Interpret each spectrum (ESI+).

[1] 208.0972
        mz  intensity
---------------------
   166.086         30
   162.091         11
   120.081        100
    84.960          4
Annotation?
Level 2: N-acetylphenylalanine | C11H13NO3 | [M+H]+ | CC(=O)NC(Cc1ccccc1)C(=O)O. Retention time: 3605 s.
Peak formulas, by exact mass: m/z 120.081 C8H10N+ phenylalanine immonium; m/z 162.091 C10H12NO+; m/z 166.086 C9H12NO2+

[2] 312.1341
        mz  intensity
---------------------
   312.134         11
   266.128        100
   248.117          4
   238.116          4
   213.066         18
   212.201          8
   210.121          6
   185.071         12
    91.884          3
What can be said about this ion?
Likely formula C17H17N3O3 ([M+H]+, ion C17H18N3O3+). (p = 0.98). Retention time: 3605 s.
Ranked candidates for C17H17N3O3 [M+H]+: 31% CC(C)C(NC(=O)c1cc2c(cn1)[nH]c1ccccc12)C(=O)O; 9% CC(C)C(NC(=O)c1nccc2c1[nH]c1ccccc12)C(=O)O (in silico); 60% other
Peak formulas, by exact mass: m/z 185.071 C11H9N2O+; m/z 213.066 C12H9N2O2+; m/z 248.117 C16H14N3+; m/z 266.128 C16H16N3O+; m/z 312.134 C17H18N3O3+ (precursor)

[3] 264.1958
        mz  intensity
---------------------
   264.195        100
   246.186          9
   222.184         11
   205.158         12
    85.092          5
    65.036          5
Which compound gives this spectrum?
Likely formula C16H25NO2 ([M+H]+, ion C16H26NO2+). (p = 0.79). Retention time: 3605 s.
Ranked candidates for C16H25NO2 [M+H]+: 28% Fawcettimine, CC1CC2CC(=O)C3CCCN4CCCC23C4(O)C1; 12% Lycodoline, CC1CC2CC(=O)C3CCCN4CCCC2(O)C34C1; 6% Annofoline, CC1CC23C4CCCN2CCCC3C(CC4O)C1=O; 54% other
Peak formulas, by exact mass: m/z 205.158 C14H21O+; m/z 222.184 C14H24NO+; m/z 246.186 C16H24NO+; m/z 264.195 C16H26NO2+ (precursor)

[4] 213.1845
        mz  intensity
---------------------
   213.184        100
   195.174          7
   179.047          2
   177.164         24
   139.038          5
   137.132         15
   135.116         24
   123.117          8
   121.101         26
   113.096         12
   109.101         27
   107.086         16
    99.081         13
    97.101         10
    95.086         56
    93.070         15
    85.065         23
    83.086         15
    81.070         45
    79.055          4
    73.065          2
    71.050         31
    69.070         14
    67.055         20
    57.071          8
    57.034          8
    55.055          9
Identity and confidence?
Likely formula C13H24O2 ([M+H]+, ion C13H25O2+). (p = 0.92). Retention time: 3605 s.
Peak formulas, by exact mass: m/z 55.055 C4H7+; m/z 57.034 C3H5O+; m/z 57.071 C4H9+; m/z 67.055 C5H7+; m/z 69.070 C5H9+; m/z 71.050 C4H7O+; m/z 79.055 C6H7+; m/z 81.070 C6H9+; m/z 83.086 C6H11+; m/z 85.065 C5H9O+; m/z 93.070 C7H9+; m/z 95.086 C7H11+; m/z 97.101 C7H13+; m/z 99.081 C6H11O+; m/z 107.086 C8H11+; m/z 109.101 C8H13+; m/z 113.096 C7H13O+; m/z 123.117 C9H15+; m/z 135.116 C10H15+; m/z 137.132 C10H17+; m/z 177.164 C13H21+; m/z 195.174 C13H23O+; m/z 213.184 C13H25O2+ (precursor)

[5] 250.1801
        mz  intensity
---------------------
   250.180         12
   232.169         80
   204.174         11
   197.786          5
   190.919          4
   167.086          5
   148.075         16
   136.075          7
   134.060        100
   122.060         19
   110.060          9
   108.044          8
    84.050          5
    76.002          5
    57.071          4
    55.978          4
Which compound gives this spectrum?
Likely formula C15H23NO2 ([M+H]+, ion C15H24NO2+). (p = 0.96). Retention time: 3606 s.
Peak formulas, by exact mass: m/z 108.044 C6H6NO+; m/z 110.060 C6H8NO+; m/z 122.060 C7H8NO+; m/z 134.060 C8H8NO+; m/z 136.075 C8H10NO+; m/z 148.075 C9H10NO+; m/z 204.174 C14H22N+; m/z 232.169 C15H22NO+; m/z 250.180 C15H24NO2+ (precursor)

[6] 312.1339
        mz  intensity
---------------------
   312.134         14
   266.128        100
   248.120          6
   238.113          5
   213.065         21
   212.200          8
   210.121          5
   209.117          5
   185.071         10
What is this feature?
Likely formula C17H17N3O3 ([M+H]+, ion C17H18N3O3+). (p = 0.98). Retention time: 3606 s.
Ranked candidates for C17H17N3O3 [M+H]+: 31% CC(C)C(NC(=O)c1cc2c(cn1)[nH]c1ccccc12)C(=O)O; 9% CC(C)C(NC(=O)c1nccc2c1[nH]c1ccccc12)C(=O)O (in silico); 60% other
Peak formulas, by exact mass: m/z 185.071 C11H9N2O+; m/z 213.065 C12H9N2O2+; m/z 266.128 C16H16N3O+; m/z 312.134 C17H18N3O3+ (precursor)

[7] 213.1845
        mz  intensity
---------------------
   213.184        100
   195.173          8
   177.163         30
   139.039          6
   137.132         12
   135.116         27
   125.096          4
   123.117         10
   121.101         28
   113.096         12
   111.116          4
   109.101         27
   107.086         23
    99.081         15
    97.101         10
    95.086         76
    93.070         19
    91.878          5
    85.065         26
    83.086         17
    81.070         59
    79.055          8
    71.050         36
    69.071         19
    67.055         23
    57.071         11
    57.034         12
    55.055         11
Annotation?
Ion formula C13H25O2+; adduct and structure open. (p = 1.00). Retention time: 3607 s.
Peak formulas, by exact mass: m/z 55.055 C4H7+; m/z 57.034 C3H5O+; m/z 57.071 C4H9+; m/z 67.055 C5H7+; m/z 69.071 C5H9+; m/z 71.050 C4H7O+; m/z 79.055 C6H7+; m/z 81.070 C6H9+; m/z 83.086 C6H11+; m/z 85.065 C5H9O+; m/z 93.070 C7H9+; m/z 95.086 C7H11+; m/z 97.101 C7H13+; m/z 99.081 C6H11O+; m/z 107.086 C8H11+; m/z 109.101 C8H13+; m/z 111.116 C8H15+; m/z 113.096 C7H13O+; m/z 123.117 C9H15+; m/z 125.096 C8H13O+; m/z 135.116 C10H15+; m/z 137.132 C10H17+; m/z 177.163 C13H21+; m/z 195.173 C13H23O+; m/z 213.184 C13H25O2+ (precursor)

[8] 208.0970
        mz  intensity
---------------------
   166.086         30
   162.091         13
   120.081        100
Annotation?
Neutral formula C11H13NO3 ([M+H]+); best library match N-acetylphenylalanine, SMILES CC(=O)NC(Cc1ccccc1)C(=O)O. Retention time: 3607 s.
Peak formulas, by exact mass: m/z 120.081 C8H10N+ phenylalanine immonium; m/z 162.091 C10H12NO+; m/z 166.086 C9H12NO2+

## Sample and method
Sample origin: Streptomyces coelicolor
Mass spectrometer: Diones UltiMate 3000
Preparation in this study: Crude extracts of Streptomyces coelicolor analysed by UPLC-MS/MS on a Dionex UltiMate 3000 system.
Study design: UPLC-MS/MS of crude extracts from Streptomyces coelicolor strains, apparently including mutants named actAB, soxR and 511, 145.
Dataset: Streptomyces data August 2019
Keywords: Streptomyces
